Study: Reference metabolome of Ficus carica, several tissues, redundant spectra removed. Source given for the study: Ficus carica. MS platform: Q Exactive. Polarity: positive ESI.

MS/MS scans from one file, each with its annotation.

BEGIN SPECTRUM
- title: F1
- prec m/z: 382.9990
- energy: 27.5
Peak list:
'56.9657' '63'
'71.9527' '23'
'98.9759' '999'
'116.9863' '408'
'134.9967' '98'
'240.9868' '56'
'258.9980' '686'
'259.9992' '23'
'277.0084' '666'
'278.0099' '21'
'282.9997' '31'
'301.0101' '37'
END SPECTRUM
Unknown.

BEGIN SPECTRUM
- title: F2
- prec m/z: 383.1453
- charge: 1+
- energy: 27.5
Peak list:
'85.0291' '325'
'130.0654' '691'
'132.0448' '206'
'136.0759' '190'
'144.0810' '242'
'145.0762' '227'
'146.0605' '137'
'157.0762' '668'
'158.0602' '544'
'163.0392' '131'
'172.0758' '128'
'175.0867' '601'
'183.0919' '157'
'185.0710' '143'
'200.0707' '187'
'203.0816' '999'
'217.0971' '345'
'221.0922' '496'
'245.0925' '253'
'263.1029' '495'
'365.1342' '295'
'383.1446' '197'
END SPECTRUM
C17H23N2O8+; most likely C17H22N2O8 as [M+H]+. No structure assigned. (p = 0.93).
Assigned peaks: m/z 85.0291 C4H5O2+; m/z 130.0654 C9H8N+; m/z 132.0448 C8H6NO+; m/z 136.0759 C8H10NO+; m/z 144.0810 C10H10N+; m/z 145.0762 C9H9N2+; m/z 146.0605 C9H8NO+; m/z 157.0762 C10H9N2+; m/z 158.0602 C10H8NO+; m/z 163.0392 C9H7O3+; m/z 172.0758 C11H10NO+; m/z 175.0867 C10H11N2O+; m/z 183.0919 C12H11N2+; m/z 185.0710 C11H9N2O+; m/z 200.0707 C12H10NO2+; m/z 203.0816 C11H11N2O2+; m/z 217.0971 C12H13N2O2+; m/z 221.0922 C11H13N2O3+; m/z 245.0925 C13H13N2O3+; m/z 263.1029 C13H15N2O4+; m/z 365.1342 C17H21N2O7+ loss of H2O; m/z 383.1446 precursor

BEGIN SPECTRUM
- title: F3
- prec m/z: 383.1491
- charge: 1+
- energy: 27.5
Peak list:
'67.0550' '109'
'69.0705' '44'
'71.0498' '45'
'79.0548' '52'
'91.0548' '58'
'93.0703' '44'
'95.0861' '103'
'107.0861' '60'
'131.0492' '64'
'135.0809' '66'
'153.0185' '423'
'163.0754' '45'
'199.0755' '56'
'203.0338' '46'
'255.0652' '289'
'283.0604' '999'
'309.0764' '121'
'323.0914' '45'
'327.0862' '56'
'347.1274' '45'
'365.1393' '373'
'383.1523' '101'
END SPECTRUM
Composition C22H23O6+; not identified further. (p = 0.96).
Assigned peaks: m/z 67.0550 C5H7+; m/z 69.0705 C5H9+; m/z 71.0498 C4H7O+; m/z 79.0548 C6H7+; m/z 91.0548 C7H7+; m/z 93.0703 C7H9+; m/z 95.0861 C7H11+; m/z 107.0861 C8H11+; m/z 131.0492 C9H7O+; m/z 135.0809 C9H11O+; m/z 153.0185 C7H5O4+; m/z 163.0754 C10H11O2+; m/z 199.0755 C13H11O2+; m/z 203.0338 C11H7O4+; m/z 255.0652 C15H11O4+; m/z 283.0604 C16H11O5+; m/z 309.0764 C18H13O5+ loss of C4H10O; m/z 323.0914 C19H15O5+ loss of C3H8O; m/z 327.0862 C18H15O6+ loss of C4H8; m/z 347.1274 C22H19O4+ loss of 2 H2O; m/z 365.1393 C22H21O5+ loss of H2O; m/z 383.1523 precursor

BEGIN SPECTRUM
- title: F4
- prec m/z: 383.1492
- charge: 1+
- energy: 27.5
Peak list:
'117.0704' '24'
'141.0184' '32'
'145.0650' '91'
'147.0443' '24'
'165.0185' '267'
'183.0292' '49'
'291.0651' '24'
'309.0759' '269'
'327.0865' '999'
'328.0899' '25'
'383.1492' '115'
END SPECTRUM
Composition C22H23O6+; not identified further. (p = 0.99).
Assigned peaks: m/z 145.0650 C10H9O+; m/z 165.0185 C8H5O4+; m/z 183.0292 C8H7O5+; m/z 309.0759 C18H13O5+ loss of C4H10O; m/z 327.0865 C18H15O6+ loss of C4H8; m/z 383.1492 precursor

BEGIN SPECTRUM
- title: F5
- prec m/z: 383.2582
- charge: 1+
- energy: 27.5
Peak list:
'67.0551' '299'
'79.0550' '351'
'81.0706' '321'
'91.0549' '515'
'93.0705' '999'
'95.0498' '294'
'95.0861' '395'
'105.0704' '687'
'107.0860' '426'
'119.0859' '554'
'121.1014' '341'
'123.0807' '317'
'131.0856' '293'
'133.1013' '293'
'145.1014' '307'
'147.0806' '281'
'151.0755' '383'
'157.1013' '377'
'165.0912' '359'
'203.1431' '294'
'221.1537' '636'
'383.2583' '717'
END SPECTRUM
Level 3: related to the [M+H-H2O]+ ion of 5-[2-(furan-3-yl)ethyl]-8-hydroxy-5,6,8a-trimethyl-3,4,4a,6,7,8-hexahydronaphthalene-1-carboxylic acid, CC1CC(O)C2(C)C(C(=O)O)=CCCC2C1(C)CCc1ccoc1, with +C5H8 (+68.0626 Da). That gives C25H35O3+. The scaffold is a hypothesis.
Assigned peaks: m/z 67.0551 C5H7+; m/z 79.0550 C6H7+; m/z 81.0706 C6H9+; m/z 91.0549 C7H7+; m/z 93.0705 C7H9+; m/z 95.0498 C6H7O+; m/z 95.0861 C7H11+; m/z 105.0704 C8H9+; m/z 107.0860 C8H11+; m/z 119.0859 C9H11+; m/z 121.1014 C9H13+; m/z 123.0807 C8H11O+; m/z 131.0856 C10H11+; m/z 133.1013 C10H13+; m/z 145.1014 C11H13+; m/z 147.0806 C10H11O+; m/z 157.1013 C12H13+; m/z 203.1431 C14H19O+; m/z 383.2583 precursor

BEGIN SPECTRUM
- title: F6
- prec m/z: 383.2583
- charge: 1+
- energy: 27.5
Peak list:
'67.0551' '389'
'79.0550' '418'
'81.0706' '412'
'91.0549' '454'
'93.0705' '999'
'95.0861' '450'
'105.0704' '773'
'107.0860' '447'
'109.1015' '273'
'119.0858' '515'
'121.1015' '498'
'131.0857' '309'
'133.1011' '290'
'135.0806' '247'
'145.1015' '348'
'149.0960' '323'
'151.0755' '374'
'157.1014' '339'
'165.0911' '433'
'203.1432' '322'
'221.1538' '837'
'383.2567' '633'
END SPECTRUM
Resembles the [M+H-H2O]+ spectrum of 5-[2-(furan-3-yl)ethyl]-8-hydroxy-5,6,8a-trimethyl-3,4,4a,6,7,8-hexahydronaphthalene-1-carboxylic acid (CC1CC(O)C2(C)C(C(=O)O)=CCCC2C1(C)CCc1ccoc1, m/z 315.1955); the precursor differs by +C5H8. That gives C25H35O3+. The formula is firmer than the structure.
Assigned peaks: m/z 67.0551 C5H7+; m/z 79.0550 C6H7+; m/z 81.0706 C6H9+; m/z 91.0549 C7H7+; m/z 93.0705 C7H9+; m/z 95.0861 C7H11+; m/z 105.0704 C8H9+; m/z 107.0860 C8H11+; m/z 109.1015 C8H13+; m/z 119.0858 C9H11+; m/z 121.1015 C9H13+; m/z 131.0857 C10H11+; m/z 133.1011 C10H13+; m/z 135.0806 C9H11O+; m/z 145.1015 C11H13+; m/z 149.0960 C10H13O+; m/z 157.1014 C12H13+; m/z 203.1432 C14H19O+; m/z 383.2567 precursor

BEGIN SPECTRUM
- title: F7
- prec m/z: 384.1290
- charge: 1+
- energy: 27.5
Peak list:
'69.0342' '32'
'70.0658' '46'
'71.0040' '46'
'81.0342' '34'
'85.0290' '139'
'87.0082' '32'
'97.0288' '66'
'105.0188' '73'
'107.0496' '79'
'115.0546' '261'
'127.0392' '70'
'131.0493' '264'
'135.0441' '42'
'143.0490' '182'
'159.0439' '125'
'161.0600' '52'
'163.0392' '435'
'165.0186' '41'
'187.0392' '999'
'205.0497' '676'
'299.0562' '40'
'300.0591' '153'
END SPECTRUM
C17H22NO9+; most likely C17H18O9 as [M+NH4]+. No structure assigned. (p = 0.97).
Assigned peaks: m/z 85.0290 C4H5O2+; m/z 97.0288 C5H5O2+; m/z 105.0188 C3H5O4+; m/z 107.0496 C7H7O+; m/z 115.0546 C9H7+; m/z 127.0392 C6H7O3+; m/z 131.0493 C9H7O+; m/z 135.0441 C8H7O2+; m/z 143.0490 C10H7O+; m/z 159.0439 C10H7O2+; m/z 161.0600 C10H9O2+; m/z 163.0392 C9H7O3+; m/z 165.0186 C8H5O4+; m/z 187.0392 C11H7O3+; m/z 205.0497 C11H9O4+; m/z 299.0562 C16H11O6+ loss of CH11NO3
Possible structures for C17H18O9 [M+NH4]+ (probability): Psoralenoside, O=C(O)C=Cc1cc2ccoc2cc1OC1OC(CO)C(O)C(O)C1O 0.19; Isopsoralenoside, O=C(O)C=Cc1ccc2occc2c1OC1OC(CO)C(O)C(O)C1O 0.12; other 0.69

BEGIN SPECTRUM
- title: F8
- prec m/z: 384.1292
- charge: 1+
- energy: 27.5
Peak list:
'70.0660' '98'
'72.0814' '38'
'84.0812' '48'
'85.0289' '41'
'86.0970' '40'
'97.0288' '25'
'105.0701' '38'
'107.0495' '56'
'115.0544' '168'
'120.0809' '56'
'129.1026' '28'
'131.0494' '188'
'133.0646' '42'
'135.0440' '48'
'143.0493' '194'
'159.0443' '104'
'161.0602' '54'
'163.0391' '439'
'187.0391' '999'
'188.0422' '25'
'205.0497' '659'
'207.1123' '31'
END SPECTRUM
Composition C17H22NO9+; not identified further. (p = 0.99).
Assigned peaks: m/z 85.0289 C4H5O2+; m/z 107.0495 C7H7O+; m/z 115.0544 C9H7+; m/z 131.0494 C9H7O+; m/z 133.0646 C9H9O+; m/z 135.0440 C8H7O2+; m/z 143.0493 C10H7O+; m/z 159.0443 C10H7O2+; m/z 161.0602 C10H9O2+; m/z 163.0391 C9H7O3+; m/z 187.0391 C11H7O3+; m/z 205.0497 C11H9O4+

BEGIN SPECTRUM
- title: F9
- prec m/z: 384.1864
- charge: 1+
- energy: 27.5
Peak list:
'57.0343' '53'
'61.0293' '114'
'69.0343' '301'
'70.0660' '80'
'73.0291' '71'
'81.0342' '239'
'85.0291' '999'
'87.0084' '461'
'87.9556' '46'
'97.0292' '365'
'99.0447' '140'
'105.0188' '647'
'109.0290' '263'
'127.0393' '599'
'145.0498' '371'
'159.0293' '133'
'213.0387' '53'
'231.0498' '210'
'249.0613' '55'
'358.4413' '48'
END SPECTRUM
C15H30NO10+; most likely C15H26O10 as [M+NH4]+. No structure assigned. Class: Organooxygen compounds. (p = 0.99).
Assigned peaks: m/z 57.0343 C3H5O+; m/z 61.0293 C2H5O2+; m/z 69.0343 C4H5O+; m/z 73.0291 C3H5O2+; m/z 81.0342 C5H5O+; m/z 85.0291 C4H5O2+; m/z 87.0084 C3H3O3+; m/z 97.0292 C5H5O2+; m/z 99.0447 C5H7O2+; m/z 105.0188 C3H5O4+; m/z 109.0290 C6H5O2+; m/z 127.0393 C6H7O3+; m/z 145.0498 C6H9O4+; m/z 159.0293 C6H7O5+
Possible structures for C15H26O10 [M+NH4]+ (probability): CCCCOCCOC1OC(COC(=O)CC(=O)O)C(O)C(O)C1O (in silico) 0.19; other 0.81

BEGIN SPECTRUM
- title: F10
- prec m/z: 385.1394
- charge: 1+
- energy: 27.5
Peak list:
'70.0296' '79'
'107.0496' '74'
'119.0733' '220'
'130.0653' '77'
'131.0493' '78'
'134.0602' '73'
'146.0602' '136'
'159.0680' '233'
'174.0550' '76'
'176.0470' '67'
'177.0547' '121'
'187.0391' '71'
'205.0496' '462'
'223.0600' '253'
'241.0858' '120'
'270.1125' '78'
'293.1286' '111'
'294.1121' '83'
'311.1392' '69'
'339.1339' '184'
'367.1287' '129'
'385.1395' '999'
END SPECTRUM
Best ion formula, uncertain: C20H21N2O6+. (p = 0.86).
Assigned peaks: m/z 70.0296 C3H4NO+; m/z 107.0496 C7H7O+; m/z 119.0733 C8H9N+•; m/z 130.0653 C9H8N+; m/z 131.0493 C9H7O+; m/z 134.0602 C8H8NO+; m/z 146.0602 C9H8NO+; m/z 159.0680 C10H9NO+•; m/z 174.0550 C10H8NO2+; m/z 176.0470 C10H8O3+•; m/z 177.0547 C10H9O3+; m/z 187.0391 C11H7O3+; m/z 205.0496 C11H9O4+; m/z 223.0600 C11H11O5+; m/z 241.0858 C15H13O3+; m/z 270.1125 C16H16NO3+; m/z 293.1286 C18H17N2O2+ loss of C2H4O4; m/z 294.1121 C18H16NO3+ loss of C2H5NO3; m/z 311.1392 C18H19N2O3+ loss of C2H2O3; m/z 339.1339 C19H19N2O4+ loss of CH2O2; m/z 367.1287 C20H19N2O5+ loss of H2O; m/z 385.1395 precursor

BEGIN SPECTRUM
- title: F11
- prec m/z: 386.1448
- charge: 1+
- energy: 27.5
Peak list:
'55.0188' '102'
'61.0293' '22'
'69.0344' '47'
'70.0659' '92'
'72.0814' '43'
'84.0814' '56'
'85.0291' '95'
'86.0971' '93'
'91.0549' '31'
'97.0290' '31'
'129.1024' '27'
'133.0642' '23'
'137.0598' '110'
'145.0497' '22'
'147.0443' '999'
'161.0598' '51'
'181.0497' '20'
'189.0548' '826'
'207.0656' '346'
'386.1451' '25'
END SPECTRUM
Composition C17H24NO9+; not identified further. (p = 0.99).
Assigned peaks: m/z 55.0188 C3H3O+; m/z 69.0344 C4H5O+; m/z 85.0291 C4H5O2+; m/z 137.0598 C8H9O2+; m/z 147.0443 C9H7O2+; m/z 161.0598 C10H9O2+; m/z 189.0548 C11H9O3+; m/z 207.0656 C11H11O4+; m/z 386.1451 precursor

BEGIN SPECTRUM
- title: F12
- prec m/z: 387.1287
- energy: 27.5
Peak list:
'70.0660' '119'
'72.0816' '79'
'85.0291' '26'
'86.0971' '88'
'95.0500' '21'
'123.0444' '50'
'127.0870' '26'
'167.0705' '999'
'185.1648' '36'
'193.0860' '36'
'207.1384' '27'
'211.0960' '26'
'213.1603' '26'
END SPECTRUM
No confident match or formula.

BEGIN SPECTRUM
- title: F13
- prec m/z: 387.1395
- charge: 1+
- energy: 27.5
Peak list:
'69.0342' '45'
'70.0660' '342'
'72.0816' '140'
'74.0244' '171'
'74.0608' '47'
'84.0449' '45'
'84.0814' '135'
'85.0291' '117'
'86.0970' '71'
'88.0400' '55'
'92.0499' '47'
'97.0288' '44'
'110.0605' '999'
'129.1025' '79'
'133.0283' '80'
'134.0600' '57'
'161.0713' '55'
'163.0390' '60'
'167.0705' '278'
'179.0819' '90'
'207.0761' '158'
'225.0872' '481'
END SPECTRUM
C16H23N2O9+; most likely C16H22N2O9 as [M+H]+. No structure assigned. (p = 0.97).
Assigned peaks: m/z 69.0342 C4H5O+; m/z 70.0660 C4H8N+; m/z 72.0816 C4H10N+; m/z 74.0244 C2H4NO2+; m/z 74.0608 C3H8NO+; m/z 84.0449 C4H6NO+; m/z 84.0814 C5H10N+; m/z 85.0291 C4H5O2+; m/z 86.0970 C5H12N+; m/z 88.0400 C3H6NO2+; m/z 92.0499 C6H6N+; m/z 97.0288 C5H5O2+; m/z 110.0605 C6H8NO+; m/z 129.1025 C6H13N2O+; m/z 133.0283 C8H5O2+; m/z 134.0600 C8H8NO+; m/z 161.0713 C9H9N2O+; m/z 163.0390 C9H7O3+; m/z 167.0705 C9H11O3+; m/z 179.0819 C9H11N2O2+; m/z 207.0761 C10H11N2O3+; m/z 225.0872 C10H13N2O4+
Possible structures for C16H22N2O9 [M+H]+ (probability): 3-Hydroxykynurenine glucoside, Nc1c(OC2OC(CO)C(O)C(O)C2O)cccc1C(=O)CC(N)C(=O)O 0.15; other 0.85

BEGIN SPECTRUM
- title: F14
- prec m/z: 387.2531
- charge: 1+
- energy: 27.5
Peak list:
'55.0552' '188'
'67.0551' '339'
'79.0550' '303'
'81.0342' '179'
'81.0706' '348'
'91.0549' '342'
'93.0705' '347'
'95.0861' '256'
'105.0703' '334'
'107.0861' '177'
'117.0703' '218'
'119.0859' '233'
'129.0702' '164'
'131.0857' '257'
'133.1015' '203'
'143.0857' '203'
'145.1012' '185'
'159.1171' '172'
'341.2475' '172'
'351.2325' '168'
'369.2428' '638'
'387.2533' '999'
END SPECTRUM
Composition C24H35O4+; not identified further. (p = 1.00).
Assigned peaks: m/z 55.0552 C4H7+; m/z 67.0551 C5H7+; m/z 79.0550 C6H7+; m/z 81.0342 C5H5O+; m/z 81.0706 C6H9+; m/z 91.0549 C7H7+; m/z 93.0705 C7H9+; m/z 95.0861 C7H11+; m/z 105.0703 C8H9+; m/z 107.0861 C8H11+; m/z 117.0703 C9H9+; m/z 119.0859 C9H11+; m/z 129.0702 C10H9+; m/z 131.0857 C10H11+; m/z 133.1015 C10H13+; m/z 143.0857 C11H11+; m/z 145.1012 C11H13+; m/z 159.1171 C12H15+; m/z 341.2475 C23H33O2+ loss of CH2O2; m/z 351.2325 C24H31O2+ loss of 2 H2O; m/z 369.2428 C24H33O3+ loss of H2O; m/z 387.2533 precursor

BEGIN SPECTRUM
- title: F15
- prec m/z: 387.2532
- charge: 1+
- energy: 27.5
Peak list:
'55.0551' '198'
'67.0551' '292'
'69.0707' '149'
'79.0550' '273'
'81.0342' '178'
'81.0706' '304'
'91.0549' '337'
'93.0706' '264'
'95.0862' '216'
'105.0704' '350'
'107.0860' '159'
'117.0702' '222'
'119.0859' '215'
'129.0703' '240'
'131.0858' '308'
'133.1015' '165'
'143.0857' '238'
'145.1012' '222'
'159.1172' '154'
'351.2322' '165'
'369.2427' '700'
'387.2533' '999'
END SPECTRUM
Composition C24H35O4+; not identified further. (p = 1.00).
Assigned peaks: m/z 55.0551 C4H7+; m/z 67.0551 C5H7+; m/z 69.0707 C5H9+; m/z 79.0550 C6H7+; m/z 81.0342 C5H5O+; m/z 81.0706 C6H9+; m/z 91.0549 C7H7+; m/z 93.0706 C7H9+; m/z 95.0862 C7H11+; m/z 105.0704 C8H9+; m/z 107.0860 C8H11+; m/z 117.0702 C9H9+; m/z 119.0859 C9H11+; m/z 129.0703 C10H9+; m/z 131.0858 C10H11+; m/z 133.1015 C10H13+; m/z 143.0857 C11H11+; m/z 145.1012 C11H13+; m/z 159.1172 C12H15+; m/z 351.2322 C24H31O2+ loss of 2 H2O; m/z 369.2427 C24H33O3+ loss of H2O; m/z 387.2533 precursor

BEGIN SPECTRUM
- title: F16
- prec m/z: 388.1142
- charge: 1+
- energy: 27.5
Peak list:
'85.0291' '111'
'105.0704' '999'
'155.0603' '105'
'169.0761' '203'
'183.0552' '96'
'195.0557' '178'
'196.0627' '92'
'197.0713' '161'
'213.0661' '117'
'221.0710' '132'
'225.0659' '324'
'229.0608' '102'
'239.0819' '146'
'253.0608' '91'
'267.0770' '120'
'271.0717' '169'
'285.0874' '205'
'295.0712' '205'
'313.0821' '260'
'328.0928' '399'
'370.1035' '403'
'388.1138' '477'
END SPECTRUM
C18H18N3O7+; most likely C18H17N3O7 as [M+H]+. No structure assigned. (p = 0.92).
Assigned peaks: m/z 85.0291 C4H5O2+; m/z 105.0704 C8H9+; m/z 155.0603 C10H7N2+; m/z 169.0761 C11H9N2+; m/z 183.0552 C11H7N2O+; m/z 195.0557 C12H7N2O+; m/z 197.0713 C12H9N2O+; m/z 213.0661 C12H9N2O2+; m/z 221.0710 C14H9N2O+; m/z 225.0659 C13H9N2O2+; m/z 229.0608 C12H9N2O3+; m/z 239.0819 C14H11N2O2+; m/z 253.0608 C14H9N2O3+; m/z 267.0770 C15H11N2O3+; m/z 271.0717 C14H11N2O4+; m/z 285.0874 C15H13N2O4+; m/z 295.0712 C16H11N2O4+ loss of C2H7NO3; m/z 313.0821 C16H13N2O5+ loss of C2H5NO2; m/z 328.0928 C16H14N3O5+ loss of C2H4O2; m/z 370.1035 C18H16N3O6+ loss of H2O; m/z 388.1138 precursor

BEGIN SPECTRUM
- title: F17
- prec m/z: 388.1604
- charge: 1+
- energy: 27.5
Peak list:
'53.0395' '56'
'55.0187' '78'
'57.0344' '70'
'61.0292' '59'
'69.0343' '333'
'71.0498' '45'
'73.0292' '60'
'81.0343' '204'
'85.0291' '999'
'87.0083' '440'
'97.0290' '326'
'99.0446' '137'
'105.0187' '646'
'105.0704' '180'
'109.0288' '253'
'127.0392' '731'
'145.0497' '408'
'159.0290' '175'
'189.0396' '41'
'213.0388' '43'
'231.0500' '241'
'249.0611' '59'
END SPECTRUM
C17H26NO9+; most likely C17H22O9 as [M+NH4]+. No structure assigned. Class: Organooxygen compounds. (p = 0.99).
Assigned peaks: m/z 53.0395 C4H5+; m/z 55.0187 C3H3O+; m/z 57.0344 C3H5O+; m/z 61.0292 C2H5O2+; m/z 69.0343 C4H5O+; m/z 71.0498 C4H7O+; m/z 73.0292 C3H5O2+; m/z 81.0343 C5H5O+; m/z 85.0291 C4H5O2+; m/z 87.0083 C3H3O3+; m/z 97.0290 C5H5O2+; m/z 99.0446 C5H7O2+; m/z 105.0187 C3H5O4+; m/z 105.0704 C8H9+; m/z 109.0288 C6H5O2+; m/z 127.0392 C6H7O3+; m/z 145.0497 C6H9O4+; m/z 159.0290 C6H7O5+; m/z 189.0396 C7H9O6+; m/z 213.0388 C9H9O6+; m/z 231.0500 C9H11O7+; m/z 249.0611 C9H13O8+
Possible structures for C17H22O9 [M+NH4]+ (probability): O=C(O)CC(=O)OCC1OC(OCCc2ccccc2)C(O)C(O)C1O (in silico) 0.15; other 0.85

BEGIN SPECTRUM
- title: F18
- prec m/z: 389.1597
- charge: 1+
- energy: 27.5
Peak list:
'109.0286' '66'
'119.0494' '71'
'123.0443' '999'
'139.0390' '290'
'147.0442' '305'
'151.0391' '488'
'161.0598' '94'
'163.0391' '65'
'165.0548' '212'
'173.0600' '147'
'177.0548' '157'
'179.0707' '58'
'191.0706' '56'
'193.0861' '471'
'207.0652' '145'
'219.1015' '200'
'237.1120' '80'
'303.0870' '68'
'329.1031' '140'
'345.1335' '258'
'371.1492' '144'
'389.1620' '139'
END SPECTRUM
Composition C21H25O7+; not identified further. (p = 0.98).
Assigned peaks: m/z 109.0286 C6H5O2+; m/z 119.0494 C8H7O+; m/z 123.0443 C7H7O2+; m/z 139.0390 C7H7O3+; m/z 147.0442 C9H7O2+; m/z 151.0391 C8H7O3+; m/z 161.0598 C10H9O2+; m/z 163.0391 C9H7O3+; m/z 165.0548 C9H9O3+; m/z 173.0600 C11H9O2+; m/z 177.0548 C10H9O3+; m/z 179.0707 C10H11O3+; m/z 191.0706 C11H11O3+; m/z 193.0861 C11H13O3+; m/z 207.0652 C11H11O4+; m/z 219.1015 C13H15O3+; m/z 237.1120 C13H17O4+; m/z 303.0870 C16H15O6+ loss of C5H10O; m/z 329.1031 C18H17O6+ loss of C3H8O; m/z 345.1335 C19H21O6+ loss of C2H4O; m/z 371.1492 C21H23O6+ loss of H2O; m/z 389.1620 precursor

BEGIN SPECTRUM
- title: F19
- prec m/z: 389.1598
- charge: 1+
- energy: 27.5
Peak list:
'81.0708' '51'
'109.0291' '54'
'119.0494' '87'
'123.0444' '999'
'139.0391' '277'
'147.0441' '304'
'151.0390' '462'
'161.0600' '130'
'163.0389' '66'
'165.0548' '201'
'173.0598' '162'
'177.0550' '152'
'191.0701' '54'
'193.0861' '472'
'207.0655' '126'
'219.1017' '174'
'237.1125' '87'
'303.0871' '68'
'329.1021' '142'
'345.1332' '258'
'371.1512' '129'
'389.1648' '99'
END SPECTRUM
Composition C21H25O7+; not identified further. (p = 0.98).
Assigned peaks: m/z 81.0708 C6H9+; m/z 109.0291 C6H5O2+; m/z 119.0494 C8H7O+; m/z 123.0444 C7H7O2+; m/z 139.0391 C7H7O3+; m/z 147.0441 C9H7O2+; m/z 151.0390 C8H7O3+; m/z 161.0600 C10H9O2+; m/z 163.0389 C9H7O3+; m/z 165.0548 C9H9O3+; m/z 173.0598 C11H9O2+; m/z 177.0550 C10H9O3+; m/z 191.0701 C11H11O3+; m/z 193.0861 C11H13O3+; m/z 207.0655 C11H11O4+; m/z 219.1017 C13H15O3+; m/z 237.1125 C13H17O4+; m/z 303.0871 C16H15O6+ loss of C5H10O; m/z 329.1021 C18H17O6+ loss of C3H8O; m/z 345.1332 C19H21O6+ loss of C2H4O; m/z 389.1648 precursor

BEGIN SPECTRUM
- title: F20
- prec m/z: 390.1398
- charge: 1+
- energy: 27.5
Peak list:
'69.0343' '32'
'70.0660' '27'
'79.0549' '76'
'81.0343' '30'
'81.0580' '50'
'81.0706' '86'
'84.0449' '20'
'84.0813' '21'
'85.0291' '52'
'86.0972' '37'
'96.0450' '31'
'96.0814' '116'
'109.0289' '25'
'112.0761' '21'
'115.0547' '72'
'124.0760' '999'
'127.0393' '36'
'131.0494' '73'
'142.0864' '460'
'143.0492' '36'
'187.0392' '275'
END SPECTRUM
Composition C16H24NO10+; not identified further. (p = 0.94).
Assigned peaks: m/z 79.0549 C6H7+; m/z 81.0706 C6H9+; m/z 85.0291 C4H5O2+; m/z 96.0814 C6H10N+; m/z 115.0547 C9H7+; m/z 124.0760 C7H10NO+; m/z 131.0494 C9H7O+; m/z 142.0864 C7H12NO2+; m/z 187.0392 C11H7O3+
